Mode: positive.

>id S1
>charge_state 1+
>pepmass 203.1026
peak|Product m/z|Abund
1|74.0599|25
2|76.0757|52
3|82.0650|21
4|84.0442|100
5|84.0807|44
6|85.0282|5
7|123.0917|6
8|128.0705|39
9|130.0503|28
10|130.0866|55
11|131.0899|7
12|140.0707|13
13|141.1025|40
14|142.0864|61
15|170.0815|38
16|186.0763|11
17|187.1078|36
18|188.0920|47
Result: Ion formula C8H15N2O4+; adduct and structure open. Confidence 0.98. Observed at 1.3 min.
Peak formulas, by exact mass: 74.0599 = C3H8NO+ (C5H7NO3 lost); 76.0757 = C3H10NO+ (C5H5NO3 lost); 82.0650 = C5H8N+ (C3H7NO4 lost); 84.0442 = C4H6NO+ (C4H9NO3 lost); 84.0807 = C5H10N+ (C3H5NO4 lost); 85.0282 = C4H5O2+ (C4H10N2O2 lost); 123.0917 = C7H11N2+ (CH4O4 lost); 128.0705 = C6H10NO2+ (C2H5NO2 lost); 130.0503 = C5H8NO3+ (C3H7NO lost); 130.0866 = C6H12NO2+ (C2H3NO2 lost); 140.0707 = C7H10NO2+ (CH5NO2 lost); 141.1025 = C7H13N2O+ (CH2O3 lost); 142.0864 = C7H12NO2+ (CH3NO2 lost); 186.0763 = C8H12NO4+ (NH3 lost)

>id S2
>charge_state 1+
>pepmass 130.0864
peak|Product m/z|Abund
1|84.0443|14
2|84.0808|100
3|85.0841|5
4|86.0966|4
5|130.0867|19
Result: C6H12NO2+; most likely C6H11NO2 as [M+H]+. No structure assigned. Class: Carboxylic acids and derivatives. Confidence 0.98. Observed at 1.4 min.
Possible structures for C6H11NO2 [M+H]+ (probability): Pipecolic acid, O=C(O)C1CCCCN1 (0.34); something else (0.66)
Peak formulas, by exact mass: 84.0443 = C4H6NO+ (C2H6O lost); 84.0808 = C5H10N+ (CH2O2 lost); 130.0867 = C6H12NO2+ precursor

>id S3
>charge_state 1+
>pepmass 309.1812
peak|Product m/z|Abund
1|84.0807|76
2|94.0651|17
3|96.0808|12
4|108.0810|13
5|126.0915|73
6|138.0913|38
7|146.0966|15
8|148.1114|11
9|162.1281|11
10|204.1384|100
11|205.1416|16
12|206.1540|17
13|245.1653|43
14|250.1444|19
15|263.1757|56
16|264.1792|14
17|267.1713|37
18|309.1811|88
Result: C16H25N2O4+; most likely C16H24N2O4 as [M+H]+. No structure assigned. Confidence 0.78. Observed at 8.9 min.
Peak formulas, by exact mass: 84.0807 = C5H10N+; 94.0651 = C6H8N+; 96.0808 = C6H10N+; 108.0810 = C7H10N+; 126.0915 = C7H12NO+ (C9H13NO3 lost); 138.0913 = C8H12NO+ (C8H13NO3 lost); 146.0966 = C10H12N+ (C6H13NO4 lost); 148.1114 = C10H14N+ (C6H11NO4 lost); 162.1281 = C11H16N+ (C5H9NO4 lost); 204.1384 = C13H18NO+ (C3H7NO3 lost); 206.1540 = C13H20NO+ (C3H5NO3 lost); 245.1653 = C15H21N2O+ (CH2O2 + H2O lost); 250.1444 = C14H20NO3+ (C2H5NO lost); 263.1757 = C15H23N2O2+ (CH2O2 lost); 267.1713 = C14H23N2O3+ (C2H2O lost); 309.1811 = C16H25N2O4+ precursor

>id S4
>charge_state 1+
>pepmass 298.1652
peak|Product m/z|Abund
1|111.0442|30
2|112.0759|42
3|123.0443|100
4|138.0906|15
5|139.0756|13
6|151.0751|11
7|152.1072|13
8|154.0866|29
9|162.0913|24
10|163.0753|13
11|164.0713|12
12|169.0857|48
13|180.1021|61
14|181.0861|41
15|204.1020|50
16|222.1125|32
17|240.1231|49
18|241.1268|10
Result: Ion formula C15H24NO5+; adduct and structure open. Confidence 0.96. Observed at 7.6 min.
Peak formulas, by exact mass: 111.0442 = C6H7O2+ (C9H17NO3 lost); 112.0759 = C6H10NO+ (C9H14O4 lost); 123.0443 = C7H7O2+ (C8H17NO3 lost); 138.0906 = C8H12NO+ (C7H12O4 lost); 139.0756 = C8H11O2+ (C7H13NO3 lost); 151.0751 = C9H11O2+ (C6H13NO3 lost); 152.1072 = C9H14NO+ (C6H10O4 lost); 154.0866 = C8H12NO2+ (C7H12O3 lost); 162.0913 = C10H12NO+ (C5H12O4 lost); 163.0753 = C10H11O2+ (C5H13NO3 lost); 164.0713 = C9H10NO2+ (C6H14O3 lost); 169.0857 = C9H13O3+ (C6H11NO2 lost); 180.1021 = C10H14NO2+ (C5H10O3 lost); 181.0861 = C10H13O3+ (C5H11NO2 lost); 204.1020 = C12H14NO2+ (C3H10O3 lost); 222.1125 = C12H16NO3+ (C3H8O2 lost); 240.1231 = C12H18NO4+ (C3H6O lost)

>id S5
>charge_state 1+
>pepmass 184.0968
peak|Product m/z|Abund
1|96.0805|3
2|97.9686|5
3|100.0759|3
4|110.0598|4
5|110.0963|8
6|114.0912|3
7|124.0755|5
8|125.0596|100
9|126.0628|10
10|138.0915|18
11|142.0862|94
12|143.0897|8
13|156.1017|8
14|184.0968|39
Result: C9H14NO3+; most likely C9H13NO3 as [M+H]+. No structure assigned. Confidence 0.83. Observed at 6.0 min.
Peak formulas, by exact mass: 110.0963 = C7H12N+ (C2H2O3 lost); 124.0755 = C7H10NO+ (C2H4O2 lost); 125.0596 = C7H9O2+ (C2H5NO lost); 138.0915 = C8H12NO+ (CH2O2 lost); 142.0862 = C7H12NO2+ (C2H2O lost); 156.1017 = C8H14NO2+ (CO lost); 184.0968 = C9H14NO3+ precursor

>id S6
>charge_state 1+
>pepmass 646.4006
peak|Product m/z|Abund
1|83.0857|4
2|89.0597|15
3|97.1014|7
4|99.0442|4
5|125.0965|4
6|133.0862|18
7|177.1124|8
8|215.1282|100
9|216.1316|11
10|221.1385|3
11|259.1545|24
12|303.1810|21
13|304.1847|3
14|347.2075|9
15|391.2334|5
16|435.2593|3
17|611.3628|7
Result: C29H60NO14+; most likely C29H56O14 as [M+NH4]+. No structure assigned. Confidence 0.97. Observed at 11.1 min.
Possible structures for C29H56O14 [M+NH4]+ (probability): O=C(O)CCCCCCCC(=O)OCCOCCOCCOCCOCCOCCOCCOCCOCCOCCO (in silico) (0.16); something else (0.84)
Peak formulas, by exact mass: 83.0857 = C6H11+; 89.0597 = C4H9O2+; 97.1014 = C7H13+; 99.0442 = C5H7O2+; 125.0965 = C8H13O+; 133.0862 = C6H13O3+; 177.1124 = C8H17O4+; 215.1282 = C11H19O4+; 259.1545 = C13H23O5+; 303.1810 = C15H27O6+; 347.2075 = C17H31O7+; 611.3628 = C29H55O13+ (H2O + NH3 lost)

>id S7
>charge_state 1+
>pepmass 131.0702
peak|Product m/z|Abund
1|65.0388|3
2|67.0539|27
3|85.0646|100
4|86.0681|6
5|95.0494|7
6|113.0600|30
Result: C6H11O3+; most likely C6H10O3 as [M+H]+. No structure assigned. Confidence 0.96. Observed at 2.2 min.
Peak formulas, by exact mass: 67.0539 = C5H7+ (CH2O2 + H2O lost); 85.0646 = C5H9O+ (CH2O2 lost); 95.0494 = C6H7O+ (2 H2O lost); 113.0600 = C6H9O2+ (H2O lost)

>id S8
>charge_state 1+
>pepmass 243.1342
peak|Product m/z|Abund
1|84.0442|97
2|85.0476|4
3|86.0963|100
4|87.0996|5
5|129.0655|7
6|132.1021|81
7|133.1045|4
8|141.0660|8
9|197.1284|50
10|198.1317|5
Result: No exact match. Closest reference: Pyroglutamylvaline, CC(C)C(NC(=O)C1CCC(=O)N1)C(=O)O ([M+H]+ 229.1183), shifted by +14.0157 (+CH2). 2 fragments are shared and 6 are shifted. Ion C11H19N2O4+, neutral C11H18N2O4. Most simply one more CH2 (methylated form or homolog), position undetermined. Treat the relationship as a lead only. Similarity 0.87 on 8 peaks. Observed at 7.3 min.
Peak formulas, by exact mass: 84.0442 = C4H6NO+ (C7H13NO3 lost); 86.0963 = C5H12N+ (C6H7NO4 lost); 129.0655 = C5H9N2O2+ (C6H10O2 lost); 132.1021 = C6H14NO2+ (C5H5NO2 lost); 197.1284 = C10H17N2O2+ (CH2O2 lost)

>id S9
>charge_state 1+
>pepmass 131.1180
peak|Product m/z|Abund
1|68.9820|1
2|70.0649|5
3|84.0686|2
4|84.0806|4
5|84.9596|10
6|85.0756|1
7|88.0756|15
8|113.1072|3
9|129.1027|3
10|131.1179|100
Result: Ion formula C6H15N2O+; adduct and structure open. May be an in-source fragment. Confidence 1.00. Observed at 1.1 min.
Peak formulas, by exact mass: 70.0649 = C4H8N+ (C2H7NO lost); 84.0806 = C5H10N+ (CH5NO lost); 85.0756 = C4H9N2+ (C2H6O lost); 88.0756 = C4H10NO+ (C2H5N lost); 113.1072 = C6H13N2+ (H2O lost); 131.1179 = C6H15N2O+ precursor

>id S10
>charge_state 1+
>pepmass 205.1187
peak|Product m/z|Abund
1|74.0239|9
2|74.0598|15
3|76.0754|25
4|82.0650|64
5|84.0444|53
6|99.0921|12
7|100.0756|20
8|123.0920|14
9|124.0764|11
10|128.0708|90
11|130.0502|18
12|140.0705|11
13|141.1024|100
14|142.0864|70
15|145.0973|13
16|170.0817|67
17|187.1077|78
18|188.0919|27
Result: C8H17N2O4+; most likely C8H16N2O4 as [M+H]+. No structure assigned. Class: Carboxylic acids and derivatives. Confidence 0.96. Observed at 1.3 min.
Possible structures for C8H16N2O4 [M+H]+ (probability): N6-Acetyl-5S-hydroxy-lysine, CC(=O)NCC(O)CCC(N)C(=O)O (0.33); something else (0.67)
Peak formulas, by exact mass: 74.0239 = C2H4NO2+ (C6H13NO2 lost); 74.0598 = C3H8NO+ (C5H9NO3 lost); 76.0754 = C3H10NO+ (C5H7NO3 lost); 82.0650 = C5H8N+ (C3H9NO4 lost); 84.0444 = C4H6NO+ (C4H11NO3 lost); 99.0921 = C5H11N2+ (C3H6O4 lost); 100.0756 = C5H10NO+ (C3H7NO3 lost); 123.0920 = C7H11N2+ (CH6O4 lost); 124.0764 = C7H10NO+ (CH7NO3 lost); 128.0708 = C6H10NO2+ (C2H7NO2 lost); 130.0502 = C5H8NO3+ (C3H9NO lost); 140.0705 = C7H10NO2+ (CH7NO2 lost); 141.1024 = C7H13N2O+ (CH2O2 + H2O lost); 142.0864 = C7H12NO2+ (CH5NO2 lost); 145.0973 = C6H13N2O2+ (C2H4O2 lost); 170.0817 = C8H12NO3+ (H2O + NH3 lost); 187.1077 = C8H15N2O3+ (H2O lost); 188.0919 = C8H14NO4+ (NH3 lost)

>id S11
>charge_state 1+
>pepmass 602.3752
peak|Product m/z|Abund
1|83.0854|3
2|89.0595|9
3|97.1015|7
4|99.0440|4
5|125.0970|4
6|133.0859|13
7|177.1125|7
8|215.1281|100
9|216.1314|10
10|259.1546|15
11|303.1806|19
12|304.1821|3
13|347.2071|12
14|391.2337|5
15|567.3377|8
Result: C27H56NO13+; most likely C27H52O13 as [M+NH4]+. No structure assigned. Confidence 0.97. Observed at 11.0 min.
Possible structures for C27H52O13 [M+NH4]+ (probability): O=C(O)CCCCCCCC(=O)OCCOCCOCCOCCOCCOCCOCCOCCOCCO (in silico) (0.15); O=C(CCCCCCCC(=O)OCCOCCOCCOCCOCCO)OCCOCCOCCOCCO (in silico) (0.07); something else (0.78)
Peak formulas, by exact mass: 89.0595 = C4H9O2+; 97.1015 = C7H13+; 133.0859 = C6H13O3+; 177.1125 = C8H17O4+; 215.1281 = C11H19O4+; 259.1546 = C13H23O5+; 303.1806 = C15H27O6+; 567.3377 = C27H51O12+ (H2O + NH3 lost)

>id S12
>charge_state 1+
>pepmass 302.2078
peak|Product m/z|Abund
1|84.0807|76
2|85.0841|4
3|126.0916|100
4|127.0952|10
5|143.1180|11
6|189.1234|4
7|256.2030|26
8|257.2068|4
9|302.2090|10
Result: C14H28N3O4+; most likely C14H27N3O4 as [M+H]+. No structure assigned. Confidence 0.98. Observed at 7.0 min.
Peak formulas, by exact mass: 84.0807 = C5H10N+; 126.0916 = C7H12NO+ (C7H16N2O3 lost); 143.1180 = C7H15N2O+ (C7H13NO3 lost); 256.2030 = C13H26N3O2+ (CH2O2 lost); 302.2090 = C14H28N3O4+ precursor

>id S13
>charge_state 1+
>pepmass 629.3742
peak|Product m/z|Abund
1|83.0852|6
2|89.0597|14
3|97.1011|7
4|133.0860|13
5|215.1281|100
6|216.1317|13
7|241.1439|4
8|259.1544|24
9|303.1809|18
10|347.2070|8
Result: C29H57O14+; most likely C29H56O14 as [M+H]+. No structure assigned. Confidence 0.94. Observed at 11.1 min.
Possible structures for C29H56O14 [M+H]+ (probability): O=C(O)CCCCCCCC(=O)OCCOCCOCCOCCOCCOCCOCCOCCOCCOCCO (in silico) (0.14); O=C(CCCCCCCC(=O)OCCOCCOCCOCCOCCO)OCCOCCOCCOCCOCCO (in silico) (0.03); O=C(CCCCCCCC(=O)OCCOCCOCCOCCOCCOCCO)OCCOCCOCCOCCO (in silico) (0.03); something else (0.80)
Peak formulas, by exact mass: 83.0852 = C6H11+; 89.0597 = C4H9O2+; 97.1011 = C7H13+; 133.0860 = C6H13O3+; 215.1281 = C11H19O4+; 259.1544 = C13H23O5+; 303.1809 = C15H27O6+; 347.2070 = C17H31O7+

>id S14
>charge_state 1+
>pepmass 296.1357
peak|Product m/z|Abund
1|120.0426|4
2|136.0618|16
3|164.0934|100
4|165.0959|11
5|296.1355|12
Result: C12H18N5O4+; most likely C12H17N5O4 as [M+H]+. No structure assigned. Confidence 0.94. Observed at 6.2 min.
Possible structures for C12H17N5O4 [M+H]+ (probability): n6-ethyladenosine, CCNc1ncnc2c1ncn2C1OC(CO)C(O)C1O (0.38); something else (0.62)
Peak formulas, by exact mass: 136.0618 = C5H6N5+ (C7H12O4 lost); 164.0934 = C7H10N5+ (C5H8O4 lost); 296.1355 = C12H18N5O4+ precursor

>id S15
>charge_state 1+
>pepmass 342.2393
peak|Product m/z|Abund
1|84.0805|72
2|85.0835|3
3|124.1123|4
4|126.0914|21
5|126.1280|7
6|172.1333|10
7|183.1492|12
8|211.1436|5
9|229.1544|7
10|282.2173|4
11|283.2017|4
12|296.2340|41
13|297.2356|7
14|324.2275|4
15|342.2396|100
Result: C17H32N3O4+; most likely C17H31N3O4 as [M+H]+. No structure assigned. Class: Carboxylic acids and derivatives. Confidence 0.76. Observed at 7.5 min.
Peak formulas, by exact mass: 84.0805 = C5H10N+; 124.1123 = C8H14N+; 126.0914 = C7H12NO+; 126.1280 = C8H16N+; 172.1333 = C9H18NO2+ (C8H14N2O2 lost); 183.1492 = C10H19N2O+ (C7H13NO3 lost); 211.1436 = C11H19N2O2+ (C6H13NO2 lost); 229.1544 = C11H21N2O3+ (C6H11NO lost); 282.2173 = C15H28N3O2+ (C2H4O2 lost); 283.2017 = C15H27N2O3+ (C2H5NO lost); 296.2340 = C16H30N3O2+ (CH2O2 lost); 324.2275 = C17H30N3O3+ (H2O lost); 342.2396 = C17H32N3O4+ precursor

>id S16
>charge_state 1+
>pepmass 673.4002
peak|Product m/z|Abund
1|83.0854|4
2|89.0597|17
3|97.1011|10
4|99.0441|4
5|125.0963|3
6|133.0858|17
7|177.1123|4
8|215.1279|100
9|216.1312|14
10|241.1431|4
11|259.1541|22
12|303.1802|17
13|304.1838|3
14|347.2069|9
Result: Ion formula C31H61O15+; adduct and structure open. Confidence 0.97. Observed at 11.2 min.
Peak formulas, by exact mass: 83.0854 = C6H11+; 89.0597 = C4H9O2+; 97.1011 = C7H13+; 133.0858 = C6H13O3+; 177.1123 = C8H17O4+; 215.1279 = C11H19O4+; 259.1541 = C13H23O5+; 303.1802 = C15H27O6+; 347.2069 = C17H31O7+

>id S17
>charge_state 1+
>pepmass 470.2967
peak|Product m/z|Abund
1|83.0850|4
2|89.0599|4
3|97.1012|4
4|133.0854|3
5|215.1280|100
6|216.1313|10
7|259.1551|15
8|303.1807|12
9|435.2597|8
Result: C21H44NO10+; most likely C21H40O10 as [M+NH4]+. No structure assigned. Confidence 0.97. Observed at 10.6 min.
Possible structures for C21H40O10 [M+NH4]+ (probability): O=C(O)CCCCCCCC(=O)OCCOCCOCCOCCOCCOCCO (in silico) (0.21); something else (0.79)
Peak formulas, by exact mass: 215.1280 = C11H19O4+; 435.2597 = C21H39O9+ (H2O + NH3 lost)

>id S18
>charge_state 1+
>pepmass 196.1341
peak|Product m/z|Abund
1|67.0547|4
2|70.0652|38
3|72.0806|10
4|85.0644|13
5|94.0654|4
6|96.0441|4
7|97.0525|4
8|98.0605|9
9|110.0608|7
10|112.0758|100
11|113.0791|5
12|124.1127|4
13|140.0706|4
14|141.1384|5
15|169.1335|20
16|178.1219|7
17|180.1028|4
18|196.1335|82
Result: Ion formula C11H18NO2+; adduct and structure open. Confidence 0.99. Observed at 6.8 min.
Peak formulas, by exact mass: 70.0652 = C4H8N+ (C7H10O2 lost); 72.0806 = C4H10N+ (C7H8O2 lost); 85.0644 = C5H9O+ (C6H9NO lost); 98.0605 = C5H8NO+ (C6H10O lost); 110.0608 = C6H8NO+ (C5H10O lost); 112.0758 = C6H10NO+ (C5H8O lost); 178.1219 = C11H16NO+ (H2O lost); 196.1335 = C11H18NO2+ precursor

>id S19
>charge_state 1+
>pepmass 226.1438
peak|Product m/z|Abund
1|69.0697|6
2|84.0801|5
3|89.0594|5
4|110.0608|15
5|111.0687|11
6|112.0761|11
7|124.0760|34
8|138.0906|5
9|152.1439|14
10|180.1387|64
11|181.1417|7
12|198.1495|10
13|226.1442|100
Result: C12H20NO3+; most likely C12H19NO3 as [M+H]+. No structure assigned. Confidence 0.95. Observed at 9.4 min.
Peak formulas, by exact mass: 69.0697 = C5H9+ (C7H11NO3 lost); 84.0801 = C5H10N+ (C7H10O3 lost); 110.0608 = C6H8NO+ (C6H12O2 lost); 112.0761 = C6H10NO+ (C6H10O2 lost); 124.0760 = C7H10NO+ (C5H10O2 lost); 138.0906 = C8H12NO+ (C4H8O2 lost); 152.1439 = C10H18N+ (C2H2O3 lost); 180.1387 = C11H18NO+ (CH2O2 lost); 198.1495 = C11H20NO2+ (CO lost); 226.1442 = C12H20NO3+ precursor

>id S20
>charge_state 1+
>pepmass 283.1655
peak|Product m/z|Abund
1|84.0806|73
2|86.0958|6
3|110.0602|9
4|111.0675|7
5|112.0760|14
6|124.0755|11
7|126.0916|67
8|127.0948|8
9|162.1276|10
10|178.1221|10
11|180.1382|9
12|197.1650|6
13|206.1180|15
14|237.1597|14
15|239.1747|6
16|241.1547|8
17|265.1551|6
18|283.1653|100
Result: Ion formula C14H23N2O4+; adduct and structure open. Confidence 0.97. Observed at 6.7 min.
Peak formulas, by exact mass: 84.0806 = C5H10N+ (C9H13NO4 lost); 86.0958 = C5H12N+ (C9H11NO4 lost); 110.0602 = C6H8NO+ (C8H15NO3 lost); 112.0760 = C6H10NO+ (C8H13NO3 lost); 124.0755 = C7H10NO+ (C7H13NO3 lost); 126.0916 = C7H12NO+ (C7H11NO3 lost); 162.1276 = C11H16N+ (C3H7NO4 lost); 178.1221 = C11H16NO+ (C3H7NO3 lost); 180.1382 = C11H18NO+ (C3H5NO3 lost); 197.1650 = C11H21N2O+ (C3H2O3 lost); 206.1180 = C12H16NO2+ (C2H7NO2 lost); 237.1597 = C13H21N2O2+ (CH2O2 lost); 239.1747 = C13H23N2O2+ (CO2 lost); 241.1547 = C12H21N2O3+ (C2H2O lost); 265.1551 = C14H21N2O3+ (H2O lost); 283.1653 = C14H23N2O4+ precursor

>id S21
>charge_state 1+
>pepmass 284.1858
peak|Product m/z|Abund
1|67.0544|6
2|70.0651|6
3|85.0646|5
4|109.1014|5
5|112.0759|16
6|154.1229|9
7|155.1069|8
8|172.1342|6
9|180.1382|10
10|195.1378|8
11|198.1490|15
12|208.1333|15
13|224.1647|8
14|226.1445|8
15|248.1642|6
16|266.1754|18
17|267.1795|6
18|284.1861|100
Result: Ion formula C15H26NO4+; adduct and structure open. Confidence 1.00. Observed at 10.2 min.
Peak formulas, by exact mass: 67.0544 = C5H7+; 70.0651 = C4H8N+; 85.0646 = C5H9O+ (C10H17NO3 lost); 109.1014 = C8H13+ (C7H13NO4 lost); 112.0759 = C6H10NO+ (C9H16O3 lost); 154.1229 = C9H16NO+ (C6H10O3 lost); 155.1069 = C9H15O2+ (C6H11NO2 lost); 172.1342 = C9H18NO2+ (C6H8O2 lost); 180.1382 = C11H18NO+ (C4H8O3 lost); 195.1378 = C12H19O2+ (C3H7NO2 lost); 198.1490 = C11H20NO2+ (C4H6O2 lost); 208.1333 = C12H18NO2+ (C3H8O2 lost); 224.1647 = C13H22NO2+ (C2H4O2 lost); 226.1445 = C12H20NO3+ (C3H6O lost); 248.1642 = C15H22NO2+ (2 H2O lost); 266.1754 = C15H24NO3+ (H2O lost); 284.1861 = C15H26NO4+ precursor

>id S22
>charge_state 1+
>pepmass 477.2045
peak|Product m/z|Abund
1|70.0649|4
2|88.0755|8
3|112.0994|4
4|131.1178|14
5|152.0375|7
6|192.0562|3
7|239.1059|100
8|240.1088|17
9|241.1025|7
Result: Ion formula C16H37N4O8S2+; adduct and structure open. Confidence 0.99. Observed at 1.2 min.
Peak formulas, by exact mass: 88.0755 = C4H10NO+; 131.1178 = C6H15N2O+; 152.0375 = C4H10NO3S+; 241.1025 = C7H17N2O7+

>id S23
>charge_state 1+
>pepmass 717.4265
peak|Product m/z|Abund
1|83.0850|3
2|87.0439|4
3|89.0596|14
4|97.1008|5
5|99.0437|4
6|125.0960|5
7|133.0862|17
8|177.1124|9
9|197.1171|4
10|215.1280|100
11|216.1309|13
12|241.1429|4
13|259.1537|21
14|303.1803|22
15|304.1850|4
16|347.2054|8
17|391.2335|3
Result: C33H65O16+; most likely C33H64O16 as [M+H]+. No structure assigned. Confidence 0.95. Observed at 11.3 min.
Possible structures for C33H64O16 [M+H]+ (probability): O=C(O)CCCCCCCC(=O)OCCOCCOCCOCCOCCOCCOCCOCCOCCOCCOCCOCCO (in silico) (0.09); O=C(CCCCCCCC(=O)OCCOCCOCCOCCOCCOCCO)OCCOCCOCCOCCOCCOCCO (in silico) (0.03); something else (0.88)
Peak formulas, by exact mass: 87.0439 = C4H7O2+; 89.0596 = C4H9O2+; 97.1008 = C7H13+; 99.0437 = C5H7O2+; 125.0960 = C8H13O+; 133.0862 = C6H13O3+; 177.1124 = C8H17O4+; 215.1280 = C11H19O4+; 259.1537 = C13H23O5+; 303.1803 = C15H27O6+; 347.2054 = C17H31O7+

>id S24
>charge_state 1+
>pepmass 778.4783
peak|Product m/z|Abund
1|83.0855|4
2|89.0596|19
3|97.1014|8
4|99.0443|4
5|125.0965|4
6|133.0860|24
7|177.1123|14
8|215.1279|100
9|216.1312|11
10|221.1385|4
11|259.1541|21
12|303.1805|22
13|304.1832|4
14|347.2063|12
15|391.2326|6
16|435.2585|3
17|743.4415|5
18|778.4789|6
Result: C35H72NO17+; most likely C35H68O17 as [M+NH4]+. No structure assigned. Confidence 0.96. Observed at 11.4 min.
Possible structures for C35H68O17 [M+NH4]+ (probability): O=C(O)CCCCCCCC(=O)OCCOCCOCCOCCOCCOCCOCCOCCOCCOCCOCCOCCOCCO (in silico) (0.22); something else (0.78)
Peak formulas, by exact mass: 89.0596 = C4H9O2+; 97.1014 = C7H13+; 125.0965 = C8H13O+; 133.0860 = C6H13O3+; 177.1123 = C8H17O4+; 215.1279 = C11H19O4+; 221.1385 = C10H21O5+; 259.1541 = C13H23O5+; 303.1805 = C15H27O6+; 347.2063 = C17H31O7+; 391.2326 = C19H35O8+; 743.4415 = C35H67O16+ (H2O + NH3 lost); 778.4789 = C35H72NO17+ precursor

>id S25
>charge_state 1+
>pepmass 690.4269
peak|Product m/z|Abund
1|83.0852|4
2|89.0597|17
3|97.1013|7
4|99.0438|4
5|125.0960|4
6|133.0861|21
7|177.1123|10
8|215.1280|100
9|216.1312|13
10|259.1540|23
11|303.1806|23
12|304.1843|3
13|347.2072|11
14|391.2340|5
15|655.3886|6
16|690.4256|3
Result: C31H64NO15+; most likely C31H60O15 as [M+NH4]+. No structure assigned. Confidence 0.93. Observed at 11.2 min.
Possible structures for C31H60O15 [M+NH4]+ (probability): O=C(O)CCCCCCCC(=O)OCCOCCOCCOCCOCCOCCOCCOCCOCCOCCOCCO (in silico) (0.19); something else (0.81)
Peak formulas, by exact mass: 83.0852 = C6H11+; 89.0597 = C4H9O2+; 97.1013 = C7H13+; 125.0960 = C8H13O+; 133.0861 = C6H13O3+; 177.1123 = C8H17O4+; 215.1280 = C11H19O4+; 259.1540 = C13H23O5+; 303.1806 = C15H27O6+; 347.2072 = C17H31O7+; 655.3886 = C31H59O14+ (H2O + NH3 lost); 690.4256 = C31H64NO15+ precursor

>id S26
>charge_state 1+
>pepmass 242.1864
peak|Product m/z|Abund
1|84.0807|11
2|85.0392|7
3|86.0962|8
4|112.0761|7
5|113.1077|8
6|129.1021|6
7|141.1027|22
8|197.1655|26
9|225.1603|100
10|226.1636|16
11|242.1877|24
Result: C12H24N3O2+; most likely C12H23N3O2 as [M+H]+. No structure assigned. Confidence 0.74. Observed at 5.5 min.
Possible structures for C12H23N3O2 [M+H]+ (probability): 3-(4-aminobutyl)-6-(2-methylpropyl)piperazine-2,5-dione, CC(C)CC1NC(=O)C(CCCCN)NC1=O (0.40); 3-(4-aminobutyl)-6-[(2S)-butan-2-yl]piperazine-2,5-dione, CCC(C)C1NC(=O)C(CCCCN)NC1=O (in silico) (0.10); something else (0.50)
Peak formulas, by exact mass: 84.0807 = C5H10N+ (C7H14N2O2 lost); 85.0392 = C3H5N2O+ (C9H19NO lost); 86.0962 = C5H12N+ (C7H12N2O2 lost); 112.0761 = C6H10NO+ (C6H14N2O lost); 113.1077 = C6H13N2+ (C6H11NO2 lost); 129.1021 = C6H13N2O+ (C6H11NO lost); 141.1027 = C7H13N2O+ (C5H11NO lost); 197.1655 = C11H21N2O+ (CH3NO lost); 225.1603 = C12H21N2O2+ (NH3 lost); 242.1877 = C12H24N3O2+ precursor

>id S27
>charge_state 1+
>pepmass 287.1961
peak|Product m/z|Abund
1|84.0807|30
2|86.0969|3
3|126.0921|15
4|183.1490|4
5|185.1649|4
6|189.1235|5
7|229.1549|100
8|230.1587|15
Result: C14H27N2O4+; most likely C14H26N2O4 as [M+H]+. No structure assigned. Class: Carboxylic acids and derivatives. Confidence 0.97. Observed at 5.2 min.
Peak formulas, by exact mass: 84.0807 = C5H10N+; 126.0921 = C7H12NO+ (C7H15NO3 lost); 183.1490 = C10H19N2O+ (C4H8O3 lost); 189.1235 = C8H17N2O3+ (C6H10O lost); 229.1549 = C11H21N2O3+ (C3H6O lost)

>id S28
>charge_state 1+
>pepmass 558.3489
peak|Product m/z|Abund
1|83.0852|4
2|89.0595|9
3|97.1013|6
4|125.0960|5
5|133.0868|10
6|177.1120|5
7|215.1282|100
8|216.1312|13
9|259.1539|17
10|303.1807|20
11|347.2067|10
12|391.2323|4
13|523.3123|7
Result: C25H52NO12+; most likely C25H48O12 as [M+NH4]+. No structure assigned. Confidence 0.98. Observed at 10.9 min.
Possible structures for C25H48O12 [M+NH4]+ (probability): O=C(O)CCCCCCCC(=O)OCCOCCOCCOCCOCCOCCOCCOCCO (in silico) (0.13); O=C(CCCCCCCC(=O)OCCOCCOCCOCCO)OCCOCCOCCOCCO (in silico) (0.09); something else (0.78)
Peak formulas, by exact mass: 83.0852 = C6H11+; 89.0595 = C4H9O2+; 97.1013 = C7H13+; 125.0960 = C8H13O+; 133.0868 = C6H13O3+; 177.1120 = C8H17O4+; 215.1282 = C11H19O4+; 259.1539 = C13H23O5+; 303.1807 = C15H27O6+; 523.3123 = C25H47O11+ (H2O + NH3 lost)

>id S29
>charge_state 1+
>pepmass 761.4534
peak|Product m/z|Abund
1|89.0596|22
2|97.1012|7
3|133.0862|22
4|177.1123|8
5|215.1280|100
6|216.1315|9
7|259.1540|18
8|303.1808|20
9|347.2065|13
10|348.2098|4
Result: Ion formula C35H69O17+; adduct and structure open. Confidence 0.94. Observed at 11.4 min.
Peak formulas, by exact mass: 89.0596 = C4H9O2+; 97.1012 = C7H13+; 133.0862 = C6H13O3+; 177.1123 = C8H17O4+; 215.1280 = C11H19O4+; 259.1540 = C13H23O5+; 303.1808 = C15H27O6+; 347.2065 = C17H31O7+

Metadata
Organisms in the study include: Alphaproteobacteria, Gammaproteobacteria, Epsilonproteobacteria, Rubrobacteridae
Mass spectrometer: maXis
Preparation in this study: Cultures (100 mL, mostly ASW/HD 1:10) grown 3-5 days; biomass extracted with acetone, reconstituted in acetonitrile; UPLC C18 column, positive ESI, Bruker maXis HD QToF, data-dependent MS/MS.
Study design: Sixty difficult-to-grow marine and terrestrial bacterial strains from four phyla were cultivated and their intracellular metabolomes profiled by LC-MS/MS. The aim was to compare metabolic potential across strains and phyla and pre-select promising producers of novel natural products. The design has one extract per strain and no treatment groups.
Sample metadata: material: bacterial cells; extract: acetone extract of biomass; method: C18 reversed phase, positive ESI, maXis QToF
Dataset: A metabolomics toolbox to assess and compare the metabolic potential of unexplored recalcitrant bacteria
